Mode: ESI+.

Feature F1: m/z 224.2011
#1 81.0701 (5) C6H9+
#2 83.0857 (9) C6H11+
#3 95.0858 (1)
#4 97.1013 (5) C7H13+
#5 100.1122 (4) C6H14N+
#6 105.0336 (6)
#7 107.0857 (1)
#8 125.0962 (3) C8H13O+ loss of C6H13N
#9 142.1228 (45) C8H16NO+ loss of C6H10
#10 144.1384 (11) C8H18NO+ loss of C6H8
#11 150.0271 (2)
#12 183.0807 (6)
#13 224.2012 (100) C14H26NO+ (precursor)
Call: Ion C14H26NO+, likely [M+H]+ of C14H25NO; structure open. RT 9.7 min.

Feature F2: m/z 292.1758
#1 93.0701 (2)
#2 95.0857 (100) C7H11+
#3 155.1069 (10) C9H15O2+
#4 215.1282 (14) C11H19O4+ loss of C2H7NO2
Call: Ion C13H26NO6+, likely [M+NH4]+ of C13H22O6; structure open. Likely class: Carboxylic acids and derivatives. RT 8.0 min.

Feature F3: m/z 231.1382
#1 79.0545 (8) C6H7+
#2 81.0701 (55) C6H9+
#3 107.0492 (7) C7H7O+
#4 109.0649 (100) C7H9O+
#5 133.0650 (2)
#6 135.0805 (9) C9H11O+ loss of C6H8O
#7 171.1170 (2)
#8 203.1069 (2)
#9 213.1272 (4)
#10 213.2410 (13)
#11 231.1384 (52) C15H19O2+ (precursor)
Call: Composition C15H19O2+; not identified further. RT 9.5 min.

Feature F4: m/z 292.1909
#1 147.0686 (1)
#2 162.0553 (4) C9H8NO2+
#3 174.0904 (3)
#4 189.1149 (2)
#5 190.1234 (1)
#6 218.1173 (4) C13H16NO2+ loss of C4H10O
#7 221.1052 (2)
#8 246.1590 (1)
#9 246.1854 (4) C16H24NO+ loss of CH2O2
#10 260.1025 (1)
#11 274.1807 (45) C17H24NO2+ loss of H2O
#12 274.2157 (6)
#13 275.1291 (1)
#14 292.1912 (100) C17H26NO3+ (precursor)
Call: Ion C17H26NO3+, likely [M+H]+ of C17H25NO3; structure open. RT 7.2 min.

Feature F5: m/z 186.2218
#1 81.0702 (1)
#2 83.0857 (1)
#3 84.0445 (1)
#4 84.9598 (3)
#5 85.1014 (23) C6H13+
#6 94.0732 (1)
#7 98.0603 (1)
#8 102.9702 (1)
#9 110.1049 (1)
#10 116.1071 (2)
#11 126.0549 (3)
#12 127.0388 (1)
#13 135.0080 (1)
#14 136.1201 (2)
#15 143.0724 (1)
#16 144.0657 (2)
#17 152.0780 (1)
#18 154.1311 (1)
#19 163.1156 (1)
#20 186.2218 (100) C12H28N+ (precursor)
Call: Composition C12H28N+; not identified further. Likely class: Organonitrogen compounds. RT 8.8 min.

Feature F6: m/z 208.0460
#1 84.9599 (47)
#2 87.0442 (2)
#3 88.0217 (100) C3H6NS+
#4 102.9703 (13)
#5 120.9809 (8)
#6 122.0093 (10) C3H8NS2+ loss of C4H6O2
#7 125.9863 (6)
#8 143.9969 (21)
#9 162.0074 (2)
Call: Ion C7H14NO2S2+, likely [M+H]+ of C7H13NO2S2; structure open. RT 7.5 min.
Chance of each structure for C7H13NO2S2 [M+H]+: 0.28 methyl 3-(dimethylcarbamothioylsulfanyl)propanoate, COC(=O)CCSC(=S)N(C)C; 0.07 CC(CC(=O)O)SC(=S)N(C)C (in silico); 0.65 none of these

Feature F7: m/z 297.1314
#1 81.0701 (5) C6H9+
#2 84.9600 (12)
#3 93.0698 (7) C7H9+
#4 95.0857 (71) C7H11+
#5 105.0703 (6) C8H9+
#6 107.0853 (9) C8H11+
#7 109.1014 (5) C8H13+
#8 113.0962 (7) C7H13O+
#9 121.1010 (6) C9H13+
#10 123.0805 (5) C8H11O+
#11 125.0962 (5) C8H13O+
#12 133.1010 (8) C10H13+
#13 135.0808 (5) C9H11O+
#14 137.0964 (5) C9H13O+
#15 145.1012 (5) C11H13+
#16 155.1067 (6) C9H15O2+
#17 159.1169 (5) C12H15+
#18 161.0963 (5) C11H13O+
#19 173.0960 (5) C12H13O+
#20 173.1323 (6)
#21 176.9389 (11)
#22 177.0903 (7) C11H13O2+
#23 186.9218 (5)
#24 187.1478 (5)
#25 194.9482 (5)
#26 204.9335 (14)
#27 215.1277 (9) C11H19O4+ loss of C2H3NaO2
#28 219.1370 (5)
#29 222.9438 (10)
#30 232.9288 (45)
#31 237.1098 (43) C11H18NaO4+ loss of C2H4O2
#32 250.9394 (39)
#33 261.1488 (6)
#34 279.1588 (6)
#35 279.1951 (5)
#36 297.1309 (100) C13H22NaO6+ (precursor)
Call: Ion C13H22NaO6+, likely [M+Na]+ of C13H22O6; structure open. Likely class: Carboxylic acids and derivatives. RT 8.1 min.
Chance of each structure for C13H22O6 [M+Na]+: 0.14 2,2-bis(acetyloxymethyl)pentyl acetate, CCCC(COC(C)=O)(COC(C)=O)COC(C)=O; 0.06 4,7-diacetyloxyheptyl acetate, CC(=O)OCCCC(CCCOC(C)=O)OC(C)=O; 0.06 (3,5-diacetyloxy-2,4-dimethylpentyl) acetate, CC(=O)OCC(C)C(OC(C)=O)C(C)COC(C)=O; 0.06 CCCCC(OC(C)=O)C(COC(C)=O)OC(C)=O (in silico); 0.68 none of these

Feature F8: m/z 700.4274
#1 79.0541 (4) C6H7+
#2 87.0442 (14) C4H7O2+
#3 89.0599 (100) C4H9O2+
#4 91.0543 (4) C7H7+
#5 93.0701 (4) C7H9+
#6 105.0701 (85) C8H9+
#7 107.0699 (3)
#8 117.0913 (3)
#9 119.0495 (7) C8H7O+
#10 119.0860 (3)
#11 121.0650 (84) C8H9O+
#12 129.0705 (4) C10H9+
#13 131.0705 (6) C6H11O3+
#14 131.0858 (13) C10H11+
#15 133.0861 (62) C6H13O3+
#16 145.0652 (4) C10H9O+
#17 147.0805 (18) C10H11O+
#18 149.0966 (5) C10H13O+
#19 163.1114 (2)
#20 165.0915 (10) C10H13O2+
#21 177.1124 (20) C8H17O4+
#22 193.1229 (3)
#23 209.1172 (4)
#24 220.1993 (2)
#25 223.1117 (6) C16H15O+
#26 225.1271 (6) C16H17O+
#27 228.8495 (3)
#28 251.1428 (4) C18H19O+
#29 269.1541 (23) C18H21O2+
#30 364.7729 (2)
#31 537.8829 (2)
#32 683.3903 (2)
Call: Ion C36H62NO12+, likely [M+NH4]+ of C36H58O12; structure open. RT 9.7 min.

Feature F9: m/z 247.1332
#1 81.0703 (4)
#2 83.0493 (5) C5H7O+
#3 91.0544 (3)
#4 93.0699 (2)
#5 95.0857 (2)
#6 97.0649 (3)
#7 105.0702 (3)
#8 107.0855 (3)
#9 113.0599 (4)
#10 115.0756 (4)
#11 121.0286 (19) C7H5O2+
#12 124.0871 (8)
#13 131.0856 (3)
#14 133.1015 (3)
#15 145.1016 (5) C11H13+
#16 147.0807 (3)
#17 147.1175 (3)
#18 149.0599 (100) C9H9O2+ loss of C6H10O
#19 153.1276 (3)
#20 159.0806 (2)
#21 159.1173 (4) C12H15+ loss of C3H4O3
#22 169.1014 (5) C13H13+ loss of C2H6O3
#23 173.0968 (4)
#24 173.1331 (4)
#25 183.1174 (3)
#26 187.1118 (6) C13H15O+ loss of C2H4O2
#27 187.1481 (6)
#28 201.1280 (6) C14H17O+ loss of CH2O2
#29 201.1635 (4)
#30 206.1311 (11) C13H18O2+•
#31 211.1120 (8) C15H15O+ loss of 2 H2O
#32 211.1483 (3)
#33 219.1384 (30) C14H19O2+ loss of CO
#34 229.1238 (6)
#35 229.1596 (9)
#36 247.1331 (25) C15H19O3+ (precursor)
Call: Composition C15H19O3+; not identified further. RT 8.6 min.

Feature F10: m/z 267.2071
#1 81.0703 (3) C6H9+
#2 83.0858 (17) C6H11+
#3 85.0398 (10) C3H5N2O+
#4 86.0239 (13) C3H4NO2+
#5 93.0701 (2) C7H9+
#6 95.0858 (3) C7H11+
#7 99.0440 (2)
#8 100.1124 (5) C6H14N+
#9 103.0504 (37) C3H7N2O2+
#10 107.0858 (3) C8H11+
#11 109.1012 (2) C8H13+
#12 111.0808 (2) C7H11O+
#13 119.0857 (2) C9H11+
#14 121.1016 (3) C9H13+
#15 123.0805 (2)
#16 133.1015 (3) C10H13+
#17 147.1172 (2) C11H15+
#18 161.0966 (3)
#19 161.1328 (2)
#20 165.0912 (3) C10H13O2+
#21 167.1182 (48) C9H15N2O+
#22 168.1017 (6) C9H14NO2+ loss of C6H13N
#23 175.1118 (2) C12H15O+ loss of C3H12N2O
#24 175.1476 (2) C13H19+ loss of C2H8N2O2
#25 185.1288 (50) C9H17N2O2+ loss of C6H10
#26 189.1282 (2) C13H17O+ loss of C2H10N2O
#27 203.1438 (2) C14H19O+ loss of CH8N2O
#28 207.1382 (2)
#29 213.1643 (2)
#30 221.1161 (2)
#31 221.1543 (2)
#32 231.1388 (4)
#33 231.1748 (2)
#34 249.1490 (4)
#35 249.1859 (3)
#36 267.2075 (100) C15H27N2O2+ (precursor)
Call: Ion C15H27N2O2+, likely [M+H]+ of C15H26N2O2; structure open. RT 8.0 min.

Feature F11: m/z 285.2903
#1 76.0396 (3)
#2 81.0700 (2)
#3 95.0857 (4) C7H11+
#4 109.1010 (3)
#5 183.1745 (4)
#6 198.2219 (9) C13H28N+ loss of C4H9NO
#7 240.2325 (100) C15H30NO+ loss of C2H7N
#8 244.2275 (42)
#9 259.1281 (2)
#10 285.2904 (50) C17H37N2O+ (precursor)
Call: Ion C17H37N2O+, likely [M+H]+ of C17H36N2O; structure open. RT 8.8 min.
Chance of each structure for C17H36N2O [M+H]+: 0.15 N-[3-(Dimethylamino)propyl]dodecanamide, CCCCCCCCCCCC(=O)NCCCN(C)C; 0.03 N-[2-(dimethylamino)ethyl]tridecanamide, CCCCCCCCCCCCC(=O)NCCN(C)C; 0.82 none of these

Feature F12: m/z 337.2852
#1 83.0857 (8) C6H11+
#2 127.0367 (2)
#3 128.1071 (4)
#4 156.1022 (41) C8H14NO2+
#5 238.1805 (100) C14H24NO2+ loss of C6H13N
#6 337.2831 (3) C20H37N2O2+ (precursor)
Call: Ion C20H37N2O2+, likely [M+H]+ of C20H36N2O2; structure open. RT 9.7 min.

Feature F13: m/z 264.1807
#1 113.0598 (100) C6H9O2+
#2 117.0911 (3)
#3 131.0704 (36) C6H11O3+
#4 189.1122 (7) C9H17O4+ loss of C3H9NO
#5 218.1176 (2)
#6 246.1123 (3)
#7 247.1543 (12) C12H23O5+ loss of NH3
Call: Ion C12H26NO5+, likely [M+NH4]+ of C12H22O5; structure open. RT 6.0 min.

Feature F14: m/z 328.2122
#1 95.0856 (3)
#2 107.0856 (10) C8H11+
#3 119.0857 (3)
#4 121.1014 (5) C9H13+
#5 133.1013 (3)
#6 145.1014 (4)
#7 149.0963 (37) C10H13O+
#8 159.1171 (6) C12H15+
#9 161.1327 (5) C12H17+
#10 163.1121 (4)
#11 165.0913 (5) C10H13O2+
#12 173.0965 (3)
#13 173.1325 (3)
#14 175.1122 (6) C12H15O+
#15 187.1123 (5)
#16 187.1481 (8) C14H19+
#17 189.1276 (5)
#18 191.1069 (16)
#19 199.1482 (7) C15H19+
#20 201.1640 (22) C15H21+
#21 203.1798 (5) C15H23+
#22 209.0816 (3)
#23 213.1644 (4) C16H21+
#24 215.1434 (12) C15H19O+
#25 219.1021 (13)
#26 229.1591 (66) C16H21O+ loss of CH9NO4
#27 231.1744 (7) C16H23O+ loss of CH7NO4
#28 233.1177 (8) C14H17O3+ loss of C3H13NO2
#29 233.1536 (5) C15H21O2+ loss of C2H9NO3
#30 247.1696 (39) C16H23O2+ loss of CH7NO3
#31 249.1856 (4) C16H25O2+ loss of CH5NO3
#32 257.1540 (26) C17H21O2+ loss of H9NO3
#33 265.1803 (10) C16H25O3+ loss of CH5NO2
#34 275.1646 (100) C17H23O3+ loss of 2 H2O + NH3
#35 293.1751 (56) C17H25O4+ loss of H2O + NH3
#36 311.1857 (44) C17H27O5+ loss of NH3
Call: Ion C17H30NO5+, likely [M+NH4]+ of C17H26O5; structure open. RT 9.0 min.

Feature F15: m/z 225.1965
#1 79.0546 (4) C6H7+
#2 81.0702 (10) C6H9+
#3 82.0654 (3)
#4 83.0857 (3)
#5 84.0811 (3)
#6 85.0287 (2)
#7 93.0700 (8) C7H9+
#8 95.0857 (10) C7H11+
#9 96.0809 (5) C6H10N+
#10 97.1012 (3)
#11 107.0857 (9) C8H11+
#12 109.1013 (5) C8H13+
#13 110.0966 (9) C7H12N+
#14 119.0858 (3)
#15 121.1014 (8) C9H13+
#16 124.1123 (14) C8H14N+
#17 127.0392 (7)
#18 135.1171 (2)
#19 137.0962 (3)
#20 138.1280 (10) C9H16N+ loss of C4H9NO
#21 147.1170 (2)
#22 161.1328 (2)
#23 163.1485 (10) C12H19+ loss of CH6N2O
#24 165.0914 (9)
#25 180.1750 (100) C12H22N+ loss of CH3NO
#26 190.1594 (5) C13H20N+ loss of H2O + NH3
#27 207.1383 (3)
#28 208.1700 (7) C13H22NO+ loss of NH3
#29 225.1981 (5) C13H25N2O+ (precursor)
Call: Composition C13H25N2O+; not identified further. RT 8.2 min.

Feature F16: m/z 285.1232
#1 81.0703 (3)
#2 95.0859 (5) C7H11+
#3 99.0444 (2)
#4 107.0857 (4) C8H11+
#5 109.1013 (6) C8H13+
#6 119.0857 (3)
#7 121.1012 (4) C9H13+
#8 123.0808 (5) C8H11O+
#9 127.1121 (3)
#10 133.1015 (3)
#11 149.0967 (2)
#12 151.1123 (3)
#13 161.0954 (2)
#14 207.1373 (5)
#15 209.1546 (3)
#16 249.1468 (100) C13H22NaO3+ loss of HCl
#17 267.1361 (2)
#18 285.1230 (61) C13H23ClNaO3+ (precursor)
Call: Ion C13H23ClNaO3+, likely [M+Na]+ of C13H23ClO3; structure open. RT 8.0 min.

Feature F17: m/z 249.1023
#1 104.0496 (3)
#2 105.0336 (25) C7H5O+
#3 119.0857 (3)
#4 145.1015 (3)
#5 146.0605 (3)
#6 161.0964 (2)
#7 178.0777 (5)
#8 179.0854 (7) C14H11+ loss of C2H2N2O
#9 182.0966 (35) C13H12N+ loss of C3HNO
#10 189.1277 (3)
#11 203.0731 (3)
#12 203.1072 (2)
#13 203.1429 (4)
#14 204.0811 (14) C15H10N+ loss of CH3NO
#15 206.0966 (7) C15H12N+ loss of HNCO
#16 207.0808 (21) C15H11O+ loss of CH2N2
#17 222.0922 (4) C15H12NO+ loss of HCN
#18 231.1387 (5)
#19 232.0760 (100) C16H10NO+ loss of NH3
#20 249.1026 (92) C16H13N2O+ (precursor)
Call: Ion C16H13N2O+, likely [M+H]+ of C16H12N2O; structure open. RT 7.7 min.
Chance of each structure for C16H12N2O [M+H]+: 0.51 2-cyano-3,3-diphenylprop-2-enamide, N#CC(C(N)=O)=C(c1ccccc1)c1ccccc1; 0.03 5-imino-3,4-diphenylpyrrol-2-one, N=C1NC(=O)C(c2ccccc2)=C1c1ccccc1; 0.46 none of these

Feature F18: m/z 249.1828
#1 81.0700 (2)
#2 85.0650 (100) C5H9O+
#3 95.0855 (3)
#4 107.0492 (8)
#5 107.0856 (2)
#6 109.1013 (3)
#7 119.0856 (2)
#8 121.0284 (2)
#9 121.1013 (3)
#10 133.1013 (2)
#11 135.0806 (21)
#12 147.0807 (3)
#13 147.1171 (2)
#14 149.0599 (19)
#15 161.0962 (3)
#16 165.0911 (3)
#17 175.1119 (15)
#18 189.1640 (2)
#19 203.1795 (3)
#20 231.1748 (5)
#21 249.1831 (58) C14H26NaO2+ (precursor)
Call: Ion C14H26NaO2+, likely [M+Na]+ of C14H26O2; structure open. This ion alone may not settle the call. RT 9.7 min.

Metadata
Source given for the study: environmental samples
Acquired on: Q Exactive
Method: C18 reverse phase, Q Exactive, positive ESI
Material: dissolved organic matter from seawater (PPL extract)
Extract: solid phase extraction (PPL), methanol
Project: Lab ETNP 2017 and 2018
Repository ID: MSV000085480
